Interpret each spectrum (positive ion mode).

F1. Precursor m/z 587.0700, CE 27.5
69.0787=1 | 85.0289=1 | 134.0365=1 | 182.0208=1 | 197.0445=6 [C9H9O5+] | 269.0440=2 | 270.0521=10 [C15H10O5+•] | 285.0381=1 | 287.0544=6 [C15H11O6+] | 297.0394=2 | 298.0471=6 | 299.0547=1 | 309.0392=2 | 315.0496=6 [C16H11O7+] | 316.0576=11 [C16H12O7+•] | 331.0809=100 [C17H15O7+] | 332.0848=3 | 341.0653=3 | 507.1122=5 [C23H23O13+] | 587.0695=1 [C23H23O16S+ (precursor)]
C23H23O16S+; most likely C23H22O16S as [M+H]+. No structure assigned. (p = 0.76).
Ranked candidates for C23H22O16S [M+H]+: COc1cc(-c2cc(=O)c3c(O)cc(OC4OC(C(=O)O)C(OS(=O)(=O)O)C(O)C4O)cc3o2)cc(OC)c1O, p=5%; COc1cc(-c2cc(=O)c3c(O)cc(OC4OC(C(=O)OS(=O)(=O)O)C(O)C(O)C4O)cc3o2)cc(OC)c1O, p=5%; something else, p=90%

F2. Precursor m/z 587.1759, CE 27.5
85.0290=9 [C4H5O2+] | 127.0390=8 [C6H7O3+] | 218.0726=11 [C16H10O+•] | 229.0645=10 [C17H9O+] | 234.0674=6 | 235.0751=8 [C16H11O2+] | 246.0673=17 [C17H10O2+•] | 247.0755=7 [C17H11O2+] | 249.0912=7 [C17H13O2+] | 257.0591=6 | 261.0909=32 [C18H13O2+] | 263.0702=8 [C17H11O3+] | 274.0621=11 [C18H10O3+•] | 275.0696=6 | 277.0857=18 [C18H13O3+] | 278.0933=11 [C18H14O3+•] | 289.0855=32 [C19H13O3+] | 290.0932=11 [C19H14O3+•] | 294.0883=8 | 306.0883=18 [C19H14O4+•] | 309.1118=29 [C19H17O4+] | 321.1118=100 [C20H17O4+]
C29H31O13+; most likely C29H30O13 as [M+H]+. No structure assigned. (p = 0.82).

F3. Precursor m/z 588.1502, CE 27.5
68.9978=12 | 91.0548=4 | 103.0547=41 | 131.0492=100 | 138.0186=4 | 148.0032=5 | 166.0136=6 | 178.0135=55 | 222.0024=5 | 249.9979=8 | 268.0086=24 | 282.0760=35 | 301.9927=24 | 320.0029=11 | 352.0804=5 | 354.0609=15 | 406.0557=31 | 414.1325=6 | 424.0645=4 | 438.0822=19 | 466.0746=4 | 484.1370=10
No confident match or formula.

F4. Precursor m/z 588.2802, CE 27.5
67.0550=18 [C5H7+] | 81.0704=15 [C6H9+] | 91.0547=12 [C7H7+] | 97.0290=11 [C5H5O2+] | 105.0703=41 [C8H9+] | 119.0857=41 [C9H11+] | 121.0287=28 [C7H5O2+] | 131.0857=12 [C10H11+] | 143.0856=11 [C11H11+] | 145.1012=14 [C11H13+] | 155.0702=18 [C8H11O3+] | 157.1013=12 [C12H13+] | 159.1165=12 [C12H15+] | 169.1010=14 [C13H13+] | 171.1172=14 [C13H15+] | 197.1324=22 [C15H17+] | 220.1247=15 [C17H16+•] | 235.1481=26 [C18H19+] | 295.1690=21 [C20H23O2+] | 313.1795=100 [C20H25O3+] | 331.1902=70 [C20H27O4+] | 373.2009=14 [C22H29O5+]
C31H42NO10+; most likely C31H38O10 as [M+NH4]+. No structure assigned. Likely class: Prenol lipids. (p = 0.96).
Ranked candidates for C31H38O10 [M+NH4]+: CC(=O)OC1C(OC(C)=O)C2(C)OC3(CCC2(C)C2C(OC(=O)c4ccccc4O)CC=C(C)C12C)COC(=O)C3 (in silico), p=13%; CC(=O)OC1C(OC(C)=O)C2(C)OC3(CCC2(C)C2C(OC(=O)c4cccc(O)c4)CC=C(C)C12C)COC(=O)C3 (in silico), p=5%; something else, p=82%

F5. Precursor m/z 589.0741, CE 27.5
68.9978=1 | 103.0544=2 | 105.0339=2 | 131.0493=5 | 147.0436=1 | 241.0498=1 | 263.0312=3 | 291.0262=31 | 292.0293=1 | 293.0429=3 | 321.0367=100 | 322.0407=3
No confident match or formula.

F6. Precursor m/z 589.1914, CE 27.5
69.0342=8 [C4H5O+] | 81.0342=8 [C5H5O+] | 85.0290=23 [C4H5O2+] | 97.0288=7 [C5H5O2+] | 109.0287=9 [C6H5O2+] | 127.0391=14 [C6H7O3+] | 137.0597=100 [C8H9O2+] | 149.0597=8 [C9H9O2+] | 151.0387=7 [C8H7O3+] | 161.0598=18 [C10H9O2+] | 163.0390=34 [C9H7O3+] | 165.0550=11 [C9H9O3+] | 175.0753=34 [C11H11O2+] | 187.0750=10 [C12H11O2+] | 191.0850=7 [C15H11+] | 199.0754=8 [C13H11O2+] | 219.0800=8 [C16H11O+] | 251.1075=13 [C17H15O2+] | 279.1015=11 [C18H15O3+] | 291.1016=15 [C19H15O3+] | 311.1274=38 [C19H19O4+] | 323.1274=28 [C20H19O4+]
Ion formula C29H33O13+; adduct and structure open. (p = 0.99).

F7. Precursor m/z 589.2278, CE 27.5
121.0286=98 [C7H5O2+] | 151.0390=19 [C8H7O3+] | 239.0701=50 [C15H11O3+] | 251.0702=29 [C16H11O3+] | 265.0862=11 [C17H13O3+] | 267.0650=22 [C16H11O4+] | 335.1647=13 [C22H23O3+] | 363.1586=23 [C23H23O4+] | 405.1700=12 [C25H25O5+] | 407.1477=14 | 407.1871=11 [C25H27O5+] | 433.1641=17 | 435.1805=16 [C26H27O6+] | 451.1749=19 [C26H27O7+] | 453.1919=14 [C26H29O7+] | 461.1606=12 [C27H25O7+] | 479.1697=34 [C27H27O8+] | 497.1804=67 [C27H29O9+] | 515.1909=10 [C27H31O10+] | 527.2272=40 [C29H35O9+] | 571.2172=36 [C30H35O11+] | 589.2271=100 [C30H37O12+ (precursor)]
Tentative composition C30H37O12+. (p = 0.80).

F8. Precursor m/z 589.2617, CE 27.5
69.0919=6 | 89.0602=2 | 93.0705=1 | 105.0705=2 | 107.0855=1 | 119.0856=1 | 124.0396=2 | 131.0855=1 | 145.1011=1 | 199.0576=100 [C7H12NaO5+] | 200.0618=1 | 280.1440=3 | 281.1505=2 | 353.1720=34 [C20H26NaO4+] | 354.1783=2 | 371.1815=3 | 413.1931=91 [C22H30NaO6+] | 414.1963=3 | 431.2046=2 | 454.2220=2 | 589.2617=75 [C29H42NaO11+ (precursor)]
C29H42NaO11+; most likely C29H42O11 as [M+Na]+. No structure assigned. (p = 0.99).
Ranked candidates for C29H42O11 [M+Na]+: COC(=O)C(C)C(C)(O)C(=O)OC1CCC2C(C)(C3CC4C=COC4O3)C(C)CC(O)C2(COC(C)=O)C12CO2 (in silico), p=8%; COC(=O)C(O)(C(=O)OC1C(O)C(C)(O)C(C)(C(CC2=CC(=O)OC2)OC(C)=O)C2CCC=C(C)C12C)C(C)C (in silico), p=4%; COC(=O)C(C)C(C)(O)C(=O)OC1CCC2C(C)(C3CC4C=COC4O3)C(C)CC(OC(C)=O)C2(CO)C12CO2 (in silico), p=3%; something else, p=85%

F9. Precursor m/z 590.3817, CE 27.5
60.0816=6 [C3H10N+] | 71.0737=3 | 86.0970=30 [C5H12N+] | 98.9846=3 | 104.1074=3 | 125.0000=22 [C2H6O4P+] | 184.0733=100 [C5H15NO4P+] | 185.0763=1 | 572.3715=1 | 590.3821=2 [C30H57NO8P+ (precursor)]
[M+H]+ of PC 22:2, C30H56NO8P. (p = 0.96).

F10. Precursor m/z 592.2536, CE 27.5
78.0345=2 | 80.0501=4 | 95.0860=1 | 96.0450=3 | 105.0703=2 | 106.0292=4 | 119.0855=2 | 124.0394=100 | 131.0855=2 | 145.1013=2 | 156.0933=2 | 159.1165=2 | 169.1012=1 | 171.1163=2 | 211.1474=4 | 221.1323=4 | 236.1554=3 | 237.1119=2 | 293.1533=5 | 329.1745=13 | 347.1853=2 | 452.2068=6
No annotation.

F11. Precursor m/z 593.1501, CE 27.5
132.0570=1 | 133.0648=2 | 135.0440=2 | 169.0647=4 [C12H9O+] | 184.0884=3 | 197.0597=4 [C13H9O2+] | 201.0032=1 | 212.0831=2 | 225.0545=1 | 227.0703=3 | 228.0779=3 | 240.0780=9 | 245.0804=1 | 263.0913=2 | 284.0681=3 | 287.0551=2 | 312.0627=25 [C17H12O6+•] | 315.0497=17 [C16H11O7+] | 330.0732=19 [C17H14O7+•] | 345.0967=100 [C18H17O7+] | 346.1000=4 | 593.1474=6 [C27H29O15+ (precursor)]
C27H29O15+; most likely C27H28O15 as [M+H]+. No structure assigned. Likely class: Flavonoids. (p = 0.99).

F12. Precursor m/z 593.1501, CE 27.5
132.0572=1 | 133.0650=2 | 135.0441=1 | 169.0649=4 | 182.9921=1 | 184.0881=2 | 197.0597=3 | 212.0827=2 | 225.0542=1 | 227.0699=2 | 228.0780=2 | 240.0779=9 | 245.0814=1 | 263.0920=1 | 284.0678=2 | 287.0546=1 | 312.0626=25 [C17H12O6+•] | 315.0496=15 [C16H11O7+] | 330.0731=18 [C17H14O7+•] | 345.0966=100 [C18H17O7+] | 346.1002=4 | 593.1489=6 [C27H29O15+ (precursor)]
C27H29O15+; most likely C27H28O15 as [M+H]+. No structure assigned. (p = 0.99).

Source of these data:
Organism listed for the study: Scutellaria barbata
Acquired on: Q Exactive
Project: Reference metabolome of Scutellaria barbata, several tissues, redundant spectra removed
